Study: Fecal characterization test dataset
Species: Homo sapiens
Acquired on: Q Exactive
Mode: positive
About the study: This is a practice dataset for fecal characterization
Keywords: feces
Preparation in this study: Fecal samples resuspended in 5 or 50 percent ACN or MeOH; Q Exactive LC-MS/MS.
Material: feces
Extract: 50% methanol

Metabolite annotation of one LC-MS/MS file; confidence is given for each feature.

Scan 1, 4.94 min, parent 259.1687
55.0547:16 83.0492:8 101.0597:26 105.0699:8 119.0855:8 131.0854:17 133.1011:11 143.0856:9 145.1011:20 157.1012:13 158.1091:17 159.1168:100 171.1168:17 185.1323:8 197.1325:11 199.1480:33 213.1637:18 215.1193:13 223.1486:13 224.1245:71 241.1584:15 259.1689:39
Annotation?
Composition C17H23O2+; not identified further.
Fragment ions: m/z 259.1689 C17H23O2+ (precursor) | m/z 241.1584 C17H21O+ | m/z 223.1486 C17H19+ | m/z 213.1637 C16H21+ | m/z 199.1480 C15H19+ | m/z 197.1325 C15H17+ | m/z 185.1323 C14H17+ | m/z 171.1168 C13H15+ | m/z 159.1168 C12H15+ | m/z 158.1091 C12H14+• | m/z 157.1012 C12H13+ | m/z 145.1011 C11H13+ | m/z 143.0856 C11H11+ | m/z 133.1011 C10H13+ | m/z 131.0854 C10H11+ | m/z 119.0855 C9H11+ | m/z 105.0699 C8H9+ | m/z 101.0597 C5H9O2+ | m/z 83.0492 C5H7O+ | m/z 55.0547 C4H7+

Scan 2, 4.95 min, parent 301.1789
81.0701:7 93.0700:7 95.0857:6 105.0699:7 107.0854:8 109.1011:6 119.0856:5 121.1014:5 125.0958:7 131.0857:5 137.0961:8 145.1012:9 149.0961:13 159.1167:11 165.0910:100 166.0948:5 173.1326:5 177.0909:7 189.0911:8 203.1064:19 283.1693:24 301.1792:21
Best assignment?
Composition C19H25O3+; not identified further.
Fragment ions: m/z 301.1792 C19H25O3+ (precursor) | m/z 283.1693 C19H23O2+ | m/z 203.1064 C13H15O2+ | m/z 189.0911 C12H13O2+ | m/z 177.0909 C11H13O2+ | m/z 173.1326 C13H17+ | m/z 165.0910 C10H13O2+ | m/z 159.1167 C12H15+ | m/z 149.0961 C10H13O+ | m/z 145.1012 C11H13+ | m/z 137.0961 C9H13O+ | m/z 131.0857 C10H11+ | m/z 125.0958 C8H13O+ | m/z 121.1014 C9H13+ | m/z 119.0856 C9H11+ | m/z 109.1011 C8H13+ | m/z 107.0854 C8H11+ | m/z 105.0699 C8H9+ | m/z 95.0857 C7H11+ | m/z 93.0700 C7H9+ | m/z 81.0701 C6H9+

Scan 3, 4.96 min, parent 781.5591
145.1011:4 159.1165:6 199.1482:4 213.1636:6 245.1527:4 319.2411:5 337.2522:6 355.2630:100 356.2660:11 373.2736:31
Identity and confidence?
Composition C48H77O8+; not identified further. Likely class: Steroids and steroid derivatives.
Fragment ions: m/z 373.2736 C24H37O3+ | m/z 355.2630 C24H35O2+ | m/z 337.2522 C24H33O+ | m/z 319.2411 C24H31+ | m/z 245.1527 C16H21O2+ | m/z 213.1636 C16H21+ | m/z 199.1482 C15H19+ | m/z 159.1165 C12H15+ | m/z 145.1011 C11H13+

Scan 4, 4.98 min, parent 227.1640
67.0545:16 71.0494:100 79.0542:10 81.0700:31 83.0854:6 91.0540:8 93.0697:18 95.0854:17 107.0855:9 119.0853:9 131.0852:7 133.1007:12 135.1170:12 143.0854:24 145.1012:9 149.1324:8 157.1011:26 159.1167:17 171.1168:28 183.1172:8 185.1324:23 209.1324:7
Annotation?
Composition C13H23O3+; not identified further.
Fragment ions: m/z 159.1167 C12H15+ | m/z 157.1011 C12H13+ | m/z 149.1324 C11H17+ | m/z 145.1012 C11H13+ | m/z 143.0854 C11H11+ | m/z 135.1170 C10H15+ | m/z 133.1007 C10H13+ | m/z 131.0852 C10H11+ | m/z 119.0853 C9H11+ | m/z 107.0855 C8H11+ | m/z 95.0854 C7H11+ | m/z 93.0697 C7H9+ | m/z 91.0540 C7H7+ | m/z 83.0854 C6H11+ | m/z 81.0700 C6H9+ | m/z 79.0542 C6H7+ | m/z 71.0494 C4H7O+ | m/z 67.0545 C5H7+

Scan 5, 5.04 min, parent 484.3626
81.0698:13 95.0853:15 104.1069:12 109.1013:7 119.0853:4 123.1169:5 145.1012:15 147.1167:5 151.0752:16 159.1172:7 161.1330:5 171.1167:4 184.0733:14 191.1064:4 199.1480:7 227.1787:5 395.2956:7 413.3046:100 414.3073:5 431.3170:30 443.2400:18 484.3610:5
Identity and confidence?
Composition C27H50NO6+; not identified further. Likely class: Steroids and steroid derivatives.
Fragment ions: m/z 484.3610 C27H50NO6+ (precursor) | m/z 431.3170 C27H43O4+ | m/z 413.3046 C27H41O3+ | m/z 395.2956 C27H39O2+ | m/z 227.1787 C17H23+ | m/z 199.1480 C15H19+ | m/z 191.1064 C12H15O2+ | m/z 184.0733 C9H12O4+• | m/z 171.1167 C13H15+ | m/z 161.1330 C12H17+ | m/z 159.1172 C12H15+ | m/z 151.0752 C9H11O2+ | m/z 147.1167 C11H15+ | m/z 145.1012 C11H13+ | m/z 123.1169 C9H15+ | m/z 119.0853 C9H11+ | m/z 109.1013 C8H13+ | m/z 95.0853 C7H11+ | m/z 81.0698 C6H9+

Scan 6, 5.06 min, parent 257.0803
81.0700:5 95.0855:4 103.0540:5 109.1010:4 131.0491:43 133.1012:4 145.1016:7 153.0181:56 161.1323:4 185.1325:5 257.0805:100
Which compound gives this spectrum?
Likely formula C15H12O4 ([M+H]+, ion C15H13O4+).
Fragment ions: m/z 257.0805 C15H13O4+ (precursor) | m/z 153.0181 C7H5O4+ | m/z 131.0491 C9H7O+ | m/z 103.0540 C8H7+
Possible structures for C15H12O4 [M+H]+ (probability): 0.49 Pinocembrin, O=C1CC(c2ccccc2)Oc2cc(O)cc(O)c21 | 0.08 Pinocembrin chalcone, O=C(C=Cc1ccccc1)c1c(O)cc(O)cc1O | 0.43 none of these

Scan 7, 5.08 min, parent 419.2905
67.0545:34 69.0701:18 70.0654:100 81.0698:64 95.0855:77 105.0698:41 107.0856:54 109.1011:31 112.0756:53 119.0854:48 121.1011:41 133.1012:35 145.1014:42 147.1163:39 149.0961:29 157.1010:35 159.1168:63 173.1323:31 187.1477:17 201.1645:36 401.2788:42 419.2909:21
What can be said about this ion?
The ion is best explained as C24H39N2O4+.
Fragment ions: m/z 419.2909 C24H39N2O4+ (precursor) | m/z 401.2788 C24H37N2O3+ | m/z 201.1645 C15H21+ | m/z 187.1477 C14H19+ | m/z 173.1323 C13H17+ | m/z 159.1168 C12H15+ | m/z 157.1010 C12H13+ | m/z 149.0961 C10H13O+ | m/z 147.1163 C11H15+ | m/z 145.1014 C11H13+ | m/z 133.1012 C10H13+ | m/z 121.1011 C9H13+ | m/z 119.0854 C9H11+ | m/z 112.0756 C6H10NO+ | m/z 109.1011 C8H13+ | m/z 107.0856 C8H11+ | m/z 105.0698 C8H9+ | m/z 95.0855 C7H11+ | m/z 81.0698 C6H9+ | m/z 70.0654 C4H8N+ | m/z 69.0701 C5H9+ | m/z 67.0545 C5H7+

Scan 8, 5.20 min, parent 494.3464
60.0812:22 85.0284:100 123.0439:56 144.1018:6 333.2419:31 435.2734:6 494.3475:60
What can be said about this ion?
Level 3: CAR 21:4;O2 | C28H47NO6 | [M+H]+.
Fragment ions: m/z 494.3475 C28H48NO6+ (precursor) | m/z 435.2734 C25H39O6+ | m/z 333.2419 C21H33O3+ | m/z 144.1018 C7H14NO2+ | m/z 123.0439 C7H7O2+ | m/z 85.0284 C4H5O2+ | m/z 60.0812 C3H10N+

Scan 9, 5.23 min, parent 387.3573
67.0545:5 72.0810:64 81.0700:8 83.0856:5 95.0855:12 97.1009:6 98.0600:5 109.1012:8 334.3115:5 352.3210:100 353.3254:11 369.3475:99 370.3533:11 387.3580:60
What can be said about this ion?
Likely formula C22H46N2O3 ([M+H]+, ion C22H47N2O3+).
Fragment ions: m/z 387.3580 C22H47N2O3+ (precursor) | m/z 369.3475 C22H45N2O2+ | m/z 352.3210 C22H42NO2+ | m/z 334.3115 C22H40NO+ | m/z 109.1012 C8H13+ | m/z 98.0600 C5H8NO+ | m/z 97.1009 C7H13+ | m/z 95.0855 C7H11+ | m/z 83.0856 C6H11+ | m/z 81.0700 C6H9+ | m/z 72.0810 C4H10N+ | m/z 67.0545 C5H7+
Possible structures for C22H46N2O3 [M+H]+ (probability): 0.11 CCCCCCCCC(O)C(O)CCCCCCCC(=O)NCCCCN (in silico) | 0.89 none of these

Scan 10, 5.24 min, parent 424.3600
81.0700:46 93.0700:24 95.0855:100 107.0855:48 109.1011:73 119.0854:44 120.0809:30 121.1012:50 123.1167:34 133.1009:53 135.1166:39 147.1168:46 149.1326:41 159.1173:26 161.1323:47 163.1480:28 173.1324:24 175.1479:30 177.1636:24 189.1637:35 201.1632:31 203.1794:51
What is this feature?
Formula only (level 4): C26H49NOS, [M+H]+.
Fragment ions: m/z 203.1794 C15H23+ | m/z 201.1632 C15H21+ | m/z 189.1637 C14H21+ | m/z 177.1636 C13H21+ | m/z 175.1479 C13H19+ | m/z 173.1324 C13H17+ | m/z 163.1480 C12H19+ | m/z 161.1323 C12H17+ | m/z 159.1173 C12H15+ | m/z 149.1326 C11H17+ | m/z 147.1168 C11H15+ | m/z 135.1166 C10H15+ | m/z 133.1009 C10H13+ | m/z 123.1167 C9H15+ | m/z 121.1012 C9H13+ | m/z 120.0809 C8H10N+ | m/z 119.0854 C9H11+ | m/z 109.1011 C8H13+ | m/z 107.0855 C8H11+ | m/z 95.0855 C7H11+ | m/z 93.0700 C7H9+ | m/z 81.0700 C6H9+

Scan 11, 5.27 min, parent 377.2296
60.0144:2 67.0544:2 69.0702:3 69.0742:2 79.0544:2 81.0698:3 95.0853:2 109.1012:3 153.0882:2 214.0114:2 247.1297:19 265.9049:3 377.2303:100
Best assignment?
Likely formula C20H34O5 ([M+Na]+, ion C20H34NaO5+). Likely class: Fatty Acyls.
Fragment ions: m/z 377.2303 C20H34NaO5+ (precursor) | m/z 247.1297 C13H20NaO3+ | m/z 153.0882 C7H14NaO2+ | m/z 109.1012 C8H13+ | m/z 95.0853 C7H11+ | m/z 81.0698 C6H9+ | m/z 79.0544 C6H7+ | m/z 69.0702 C5H9+ | m/z 67.0544 C5H7+
Possible structures for C20H34O5 [M+Na]+ (probability): 0.15 CCCCCCC=C1CC(CO)(COC(=O)CCCCCC)OC1=O | 0.05 Prostaglandin H1, CCCCCC(O)C=CC1C2CC(OO2)C1CCCCCCC(=O)O | 0.03 CCCCCC1(O)CCC2C(CC(=O)C2CCCCCCC(=O)O)O1 | 0.77 none of these

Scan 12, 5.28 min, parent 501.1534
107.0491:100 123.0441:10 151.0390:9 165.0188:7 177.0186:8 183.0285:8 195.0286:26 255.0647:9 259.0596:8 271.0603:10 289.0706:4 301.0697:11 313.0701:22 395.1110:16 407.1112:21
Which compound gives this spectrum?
Likely formula C29H24O8 ([M+H]+, ion C29H25O8+). Likely class: Diarylheptanoids.
Fragment ions: m/z 407.1112 C23H19O7+ | m/z 395.1110 C22H19O7+ | m/z 313.0701 C17H13O6+ | m/z 301.0697 C16H13O6+ | m/z 289.0706 C15H13O6+ | m/z 271.0603 C15H11O5+ | m/z 259.0596 C14H11O5+ | m/z 255.0647 C15H11O4+ | m/z 195.0286 C9H7O5+ | m/z 183.0285 C8H7O5+ | m/z 177.0186 C9H5O4+ | m/z 165.0188 C8H5O4+ | m/z 151.0390 C8H7O3+ | m/z 123.0441 C7H7O2+ | m/z 107.0491 C7H7O+
Possible structures for C29H24O8 [M+H]+ (probability): 0.13 gericudranin D, O=C1c2c(O)c(Cc3ccc(O)cc3)c(O)c(Cc3ccc(O)cc3)c2OC(c2ccc(O)cc2)C1O | 0.87 none of these

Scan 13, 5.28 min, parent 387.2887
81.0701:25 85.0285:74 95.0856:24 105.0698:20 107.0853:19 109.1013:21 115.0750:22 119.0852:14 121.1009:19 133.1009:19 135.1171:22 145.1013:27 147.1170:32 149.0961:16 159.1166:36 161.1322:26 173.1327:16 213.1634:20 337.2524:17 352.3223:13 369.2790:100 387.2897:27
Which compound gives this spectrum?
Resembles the [M+H-2H2O]+ spectrum of Muricholic acid (CC(CCC(=O)O)C1CCC2C3C(O)C(O)C4CC(O)CCC4(C)C3CCC12C, m/z 373.2737); the precursor differs by +CH2. That gives C25H39O3+. Reads as one more CH2 (methylated form or homolog). The formula is firmer than the structure.
Fragment ions: m/z 387.2897 C25H39O3+ (precursor) | m/z 369.2790 C25H37O2+ | m/z 337.2524 C24H33O+ | m/z 213.1634 C16H21+ | m/z 173.1327 C13H17+ | m/z 161.1322 C12H17+ | m/z 159.1166 C12H15+ | m/z 147.1170 C11H15+ | m/z 145.1013 C11H13+ | m/z 135.1171 C10H15+ | m/z 133.1009 C10H13+ | m/z 121.1009 C9H13+ | m/z 119.0852 C9H11+ | m/z 115.0750 C6H11O2+ | m/z 109.1013 C8H13+ | m/z 107.0853 C8H11+ | m/z 105.0698 C8H9+ | m/z 95.0856 C7H11+ | m/z 81.0701 C6H9+

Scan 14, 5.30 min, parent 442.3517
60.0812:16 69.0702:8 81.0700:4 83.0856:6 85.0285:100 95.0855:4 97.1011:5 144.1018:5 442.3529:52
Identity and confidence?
[M+H]+ of CAR 18:1;O, C25H47NO5 (rule-based lipid annotation).
Fragment ions: m/z 442.3529 C25H48NO5+ (precursor) | m/z 144.1018 C7H14NO2+ | m/z 97.1011 C7H13+ | m/z 95.0855 C7H11+ | m/z 85.0285 C4H5O2+ | m/z 83.0856 C6H11+ | m/z 81.0700 C6H9+ | m/z 69.0702 C5H9+ | m/z 60.0812 C3H10N+

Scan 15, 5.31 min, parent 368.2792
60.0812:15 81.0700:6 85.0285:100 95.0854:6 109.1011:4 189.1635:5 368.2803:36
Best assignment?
Composition C21H38NO4+; not identified further. Likely class: Fatty Acyls.
Fragment ions: m/z 368.2803 C21H38NO4+ (precursor) | m/z 189.1635 C14H21+ | m/z 109.1011 C8H13+ | m/z 95.0854 C7H11+ | m/z 85.0285 C4H5O2+ | m/z 81.0700 C6H9+ | m/z 60.0812 C3H10N+

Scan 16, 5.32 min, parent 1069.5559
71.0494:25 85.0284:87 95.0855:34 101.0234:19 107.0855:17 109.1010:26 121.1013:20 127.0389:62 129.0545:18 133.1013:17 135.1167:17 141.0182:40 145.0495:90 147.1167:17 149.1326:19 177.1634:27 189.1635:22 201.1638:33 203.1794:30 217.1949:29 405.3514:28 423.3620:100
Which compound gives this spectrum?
Soyasaponin bg, CC1=C(O)C(=O)CC(OC2CC(C)(C)CC3C4=CCC5C6(C)CCC(OC7OC(C(=O)O)C(O)C(O)C7OC7OC(CO)C(O)C(O)C7OC7OC(C)C(O)C(O)C7O)C(C)(CO)C6CCC5(C)C4(C)CCC23C)O1 or a close isomer (C54H84O21, [M+H]+).
Fragment ions: m/z 423.3620 C30H47O+ | m/z 405.3514 C30H45+ | m/z 217.1949 C16H25+ | m/z 203.1794 C15H23+ | m/z 201.1638 C15H21+ | m/z 189.1635 C14H21+ | m/z 177.1634 C13H21+ | m/z 149.1326 C11H17+ | m/z 147.1167 C11H15+ | m/z 145.0495 C6H9O4+ | m/z 141.0182 C6H5O4+ | m/z 135.1167 C10H15+ | m/z 133.1013 C10H13+ | m/z 129.0545 C6H9O3+ | m/z 127.0389 C6H7O3+ | m/z 121.1013 C9H13+ | m/z 109.1010 C8H13+ | m/z 107.0855 C8H11+ | m/z 101.0234 C4H5O3+ | m/z 95.0855 C7H11+ | m/z 85.0284 C4H5O2+ | m/z 71.0494 C4H7O+
Possible structures (probability): 0.21 Soyasaponin bg, CC1=C(O)C(=O)CC(OC2CC(C)(C)CC3C4=CCC5C6(C)CCC(OC7OC(C(=O)O)C(O)C(O)C7OC7OC(CO)C(O)C(O)C7OC7OC(C)C(O)C(O)C7O)C(C)(CO)C6CCC5(C)C4(C)CCC23C)O1 as [M+H]+ | 0.03 Primulic acid, CC1OC(OC2C(OC3CCC4(C)C(CCC5(C)C4CC=C4C6CC(C)(C)CCC6(CO)C(O)CC45C)C3(C)C)OC(C(=O)O)C(OC3OC(COC4OC(CO)C(O)C(O)C4O)C(O)C(O)C3O)C2O)C(O)C(O)C1O as [M+H-2H2O]+ | 0.76 none of these

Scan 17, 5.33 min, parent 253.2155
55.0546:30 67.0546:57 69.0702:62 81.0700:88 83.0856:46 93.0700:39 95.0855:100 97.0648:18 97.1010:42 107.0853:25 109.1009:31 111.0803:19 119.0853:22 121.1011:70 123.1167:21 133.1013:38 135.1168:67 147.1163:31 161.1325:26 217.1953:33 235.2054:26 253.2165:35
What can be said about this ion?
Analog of FA 18:2;O; mass difference -44.0262, -C2H4O. Likely C16H28O2, observed as [M+H]+. The formula is firmer than the structure.
Fragment ions: m/z 253.2165 C16H29O2+ (precursor) | m/z 235.2054 C16H27O+ | m/z 217.1953 C16H25+ | m/z 135.1168 C10H15+ | m/z 133.1013 C10H13+ | m/z 123.1167 C9H15+ | m/z 121.1011 C9H13+ | m/z 119.0853 C9H11+ | m/z 111.0803 C7H11O+ | m/z 109.1009 C8H13+ | m/z 107.0853 C8H11+ | m/z 97.1010 C7H13+ | m/z 97.0648 C6H9O+ | m/z 95.0855 C7H11+ | m/z 93.0700 C7H9+ | m/z 83.0856 C6H11+ | m/z 81.0700 C6H9+ | m/z 69.0702 C5H9+ | m/z 67.0546 C5H7+ | m/z 55.0546 C4H7+

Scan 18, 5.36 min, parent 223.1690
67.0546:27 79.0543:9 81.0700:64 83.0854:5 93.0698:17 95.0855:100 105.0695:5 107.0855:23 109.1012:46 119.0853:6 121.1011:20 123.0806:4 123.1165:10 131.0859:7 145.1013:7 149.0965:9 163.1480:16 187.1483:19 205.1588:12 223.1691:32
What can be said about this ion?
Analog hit: FA 18:3 | [M+H]+ | delta -56.0626 | -C4H8. Formula C14H22O2, [M+H]+. Suggests C4H8 fewer (shorter chain). The scaffold is a hypothesis.
Fragment ions: m/z 223.1691 C14H23O2+ (precursor) | m/z 205.1588 C14H21O+ | m/z 187.1483 C14H19+ | m/z 163.1480 C12H19+ | m/z 149.0965 C10H13O+ | m/z 145.1013 C11H13+ | m/z 123.1165 C9H15+ | m/z 123.0806 C8H11O+ | m/z 121.1011 C9H13+ | m/z 119.0853 C9H11+ | m/z 109.1012 C8H13+ | m/z 107.0855 C8H11+ | m/z 105.0695 C8H9+ | m/z 95.0855 C7H11+ | m/z 93.0698 C7H9+ | m/z 83.0854 C6H11+ | m/z 81.0700 C6H9+ | m/z 79.0543 C6H7+ | m/z 67.0546 C5H7+

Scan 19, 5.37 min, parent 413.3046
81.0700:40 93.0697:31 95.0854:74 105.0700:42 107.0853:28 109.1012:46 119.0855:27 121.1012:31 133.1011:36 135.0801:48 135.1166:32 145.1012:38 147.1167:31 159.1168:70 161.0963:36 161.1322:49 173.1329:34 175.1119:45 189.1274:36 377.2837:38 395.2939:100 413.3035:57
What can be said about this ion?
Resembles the [M+H-H2O]+ spectrum of 9-acetyl-17-hydroxy-10,14-dimethyl-20-oxahexacyclo[11.9.0.0<2,10>.0<4,9>.0<14, 19>.0<19,21>]docosane (CC(=O)C12CCCCC1CC1C3CC4OC45CC(O)CCC5(C)C3CCC12C, m/z 369.2788); the precursor differs by +C2H4O. Ion formula C27H41O3+. The formula is firmer than the structure.
Fragment ions: m/z 413.3035 C27H41O3+ (precursor) | m/z 395.2939 C27H39O2+ | m/z 377.2837 C27H37O+ | m/z 189.1274 C13H17O+ | m/z 175.1119 C12H15O+ | m/z 173.1329 C13H17+ | m/z 161.1322 C12H17+ | m/z 161.0963 C11H13O+ | m/z 159.1168 C12H15+ | m/z 147.1167 C11H15+ | m/z 145.1012 C11H13+ | m/z 135.1166 C10H15+ | m/z 135.0801 C9H11O+ | m/z 133.1011 C10H13+ | m/z 121.1012 C9H13+ | m/z 119.0855 C9H11+ | m/z 109.1012 C8H13+ | m/z 107.0853 C8H11+ | m/z 105.0700 C8H9+ | m/z 95.0854 C7H11+ | m/z 93.0697 C7H9+ | m/z 81.0700 C6H9+

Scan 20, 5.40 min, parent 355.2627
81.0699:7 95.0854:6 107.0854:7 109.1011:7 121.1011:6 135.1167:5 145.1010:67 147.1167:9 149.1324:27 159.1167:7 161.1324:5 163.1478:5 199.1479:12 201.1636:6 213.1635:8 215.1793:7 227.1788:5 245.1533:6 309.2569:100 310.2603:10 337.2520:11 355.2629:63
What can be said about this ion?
Composition C24H35O2+; not identified further. Likely class: Steroids and steroid derivatives.
Fragment ions: m/z 355.2629 C24H35O2+ (precursor) | m/z 337.2520 C24H33O+ | m/z 309.2569 C23H33+ | m/z 245.1533 C16H21O2+ | m/z 227.1788 C17H23+ | m/z 215.1793 C16H23+ | m/z 213.1635 C16H21+ | m/z 201.1636 C15H21+ | m/z 199.1479 C15H19+ | m/z 163.1478 C12H19+ | m/z 161.1324 C12H17+ | m/z 159.1167 C12H15+ | m/z 149.1324 C11H17+ | m/z 147.1167 C11H15+ | m/z 145.1010 C11H13+ | m/z 135.1167 C10H15+ | m/z 121.1011 C9H13+ | m/z 109.1011 C8H13+ | m/z 107.0854 C8H11+ | m/z 95.0854 C7H11+ | m/z 81.0699 C6H9+

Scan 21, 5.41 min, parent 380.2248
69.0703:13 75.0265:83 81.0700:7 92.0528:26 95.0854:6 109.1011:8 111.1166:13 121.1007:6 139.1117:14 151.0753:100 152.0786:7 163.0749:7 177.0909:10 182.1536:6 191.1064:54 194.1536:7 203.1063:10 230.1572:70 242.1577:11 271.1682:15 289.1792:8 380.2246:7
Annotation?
Likely formula C21H33NO3S ([M+H]+, ion C21H34NO3S+). Likely class: Benzopyrans.
Fragment ions: m/z 380.2246 C21H34NO3S+ (precursor) | m/z 289.1792 C18H25O3+ | m/z 271.1682 C18H23O2+ | m/z 242.1577 C13H24NOS+ | m/z 230.1572 C12H24NOS+ | m/z 203.1063 C13H15O2+ | m/z 194.1536 C12H20NO+ | m/z 191.1064 C12H15O2+ | m/z 182.1536 C11H20NO+ | m/z 177.0909 C11H13O2+ | m/z 163.0749 C10H11O2+ | m/z 151.0753 C9H11O2+ | m/z 139.1117 C9H15O+ | m/z 121.1007 C9H13+ | m/z 111.1166 C8H15+ | m/z 109.1011 C8H13+ | m/z 95.0854 C7H11+ | m/z 92.0528 C3H10NS+ | m/z 81.0700 C6H9+ | m/z 75.0265 C3H7S+ | m/z 69.0703 C5H9+
Possible structures for C21H33NO3S [M+H]+ (probability): 0.21 CSCCNC(=O)C(C)CCCC1(C)CCc2cc(O)c(C)c(C)c2O1 (in silico) | 0.79 none of these

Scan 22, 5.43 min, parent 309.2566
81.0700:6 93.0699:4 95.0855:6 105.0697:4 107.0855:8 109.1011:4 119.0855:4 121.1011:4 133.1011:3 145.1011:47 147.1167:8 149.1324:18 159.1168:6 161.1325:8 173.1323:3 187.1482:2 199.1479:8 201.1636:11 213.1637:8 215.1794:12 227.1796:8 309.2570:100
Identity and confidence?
Composition C23H33+; not identified further. May be an in-source fragment.
Fragment ions: m/z 309.2570 C23H33+ (precursor) | m/z 227.1796 C17H23+ | m/z 215.1794 C16H23+ | m/z 213.1637 C16H21+ | m/z 201.1636 C15H21+ | m/z 199.1479 C15H19+ | m/z 187.1482 C14H19+ | m/z 173.1323 C13H17+ | m/z 161.1325 C12H17+ | m/z 159.1168 C12H15+ | m/z 149.1324 C11H17+ | m/z 147.1167 C11H15+ | m/z 145.1011 C11H13+ | m/z 133.1011 C10H13+ | m/z 121.1011 C9H13+ | m/z 119.0855 C9H11+ | m/z 109.1011 C8H13+ | m/z 107.0855 C8H11+ | m/z 105.0697 C8H9+ | m/z 95.0855 C7H11+ | m/z 93.0699 C7H9+ | m/z 81.0700 C6H9+

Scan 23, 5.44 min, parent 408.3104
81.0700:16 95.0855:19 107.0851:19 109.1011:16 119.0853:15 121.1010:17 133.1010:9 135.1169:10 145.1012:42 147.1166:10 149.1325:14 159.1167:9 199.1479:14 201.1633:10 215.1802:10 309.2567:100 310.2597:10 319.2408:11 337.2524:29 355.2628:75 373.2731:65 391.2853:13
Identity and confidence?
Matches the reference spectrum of 12-Ketolithocholic acid. Formula C24H38O4, ion [M+NH4]+, structure CC(CCC(=O)O)C1CCC2C3CCC4CC(O)CCC4(C)C3CC(=O)C12C. Class: Lipids and lipid-like molecules > Steroids and steroid derivatives.
Fragment ions: m/z 391.2853 C24H39O4+ | m/z 373.2731 C24H37O3+ | m/z 355.2628 C24H35O2+ | m/z 337.2524 C24H33O+ | m/z 309.2567 C23H33+ | m/z 215.1802 C16H23+ | m/z 201.1633 C15H21+ | m/z 199.1479 C15H19+ | m/z 159.1167 C12H15+ | m/z 149.1325 C11H17+ | m/z 147.1166 C11H15+ | m/z 145.1012 C11H13+ | m/z 135.1169 C10H15+ | m/z 133.1010 C10H13+ | m/z 121.1010 C9H13+ | m/z 119.0853 C9H11+ | m/z 109.1011 C8H13+ | m/z 107.0851 C8H11+ | m/z 95.0855 C7H11+ | m/z 81.0700 C6H9+

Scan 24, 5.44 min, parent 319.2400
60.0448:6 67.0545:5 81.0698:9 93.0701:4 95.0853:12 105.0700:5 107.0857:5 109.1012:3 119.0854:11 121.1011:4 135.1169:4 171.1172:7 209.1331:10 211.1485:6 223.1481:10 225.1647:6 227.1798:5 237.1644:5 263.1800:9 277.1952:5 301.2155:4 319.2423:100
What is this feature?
Composition C24H31+; not identified further.
Fragment ions: m/z 319.2423 C24H31+ (precursor) | m/z 277.1952 C21H25+ | m/z 263.1800 C20H23+ | m/z 237.1644 C18H21+ | m/z 227.1798 C17H23+ | m/z 223.1481 C17H19+ | m/z 211.1485 C16H19+ | m/z 209.1331 C16H17+ | m/z 171.1172 C13H15+ | m/z 135.1169 C10H15+ | m/z 121.1011 C9H13+ | m/z 119.0854 C9H11+ | m/z 109.1012 C8H13+ | m/z 107.0857 C8H11+ | m/z 105.0700 C8H9+ | m/z 95.0853 C7H11+ | m/z 93.0701 C7H9+ | m/z 81.0698 C6H9+ | m/z 67.0545 C5H7+

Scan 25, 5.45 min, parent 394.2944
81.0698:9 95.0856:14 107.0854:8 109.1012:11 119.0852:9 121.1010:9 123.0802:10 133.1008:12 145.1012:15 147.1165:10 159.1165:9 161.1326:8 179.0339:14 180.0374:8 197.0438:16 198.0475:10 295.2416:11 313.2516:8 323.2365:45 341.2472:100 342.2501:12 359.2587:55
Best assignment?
Likely formula C23H36O4 ([M+NH4]+, ion C23H40NO4+). Likely class: Steroids and steroid derivatives.
Fragment ions: m/z 359.2587 C23H35O3+ | m/z 341.2472 C23H33O2+ | m/z 323.2365 C23H31O+ | m/z 313.2516 C22H33O+ | m/z 295.2416 C22H31+ | m/z 179.0339 C9H7O4+ | m/z 161.1326 C12H17+ | m/z 159.1165 C12H15+ | m/z 147.1165 C11H15+ | m/z 145.1012 C11H13+ | m/z 133.1008 C10H13+ | m/z 123.0802 C8H11O+ | m/z 121.1010 C9H13+ | m/z 119.0852 C9H11+ | m/z 109.1012 C8H13+ | m/z 107.0854 C8H11+ | m/z 95.0856 C7H11+ | m/z 81.0698 C6H9+
Possible structures for C23H36O4 [M+NH4]+ (probability): 0.10 Nor-3k, 7a-COOH, CC(CC(=O)O)C1CCC2C3C(O)CC4CC(=O)CCC4(C)C3CCC12C | 0.08 CC(CC(=O)O)C1CCC2C3CC(O)C4CC(=O)CCC4(C)C3CCC12C | 0.82 none of these
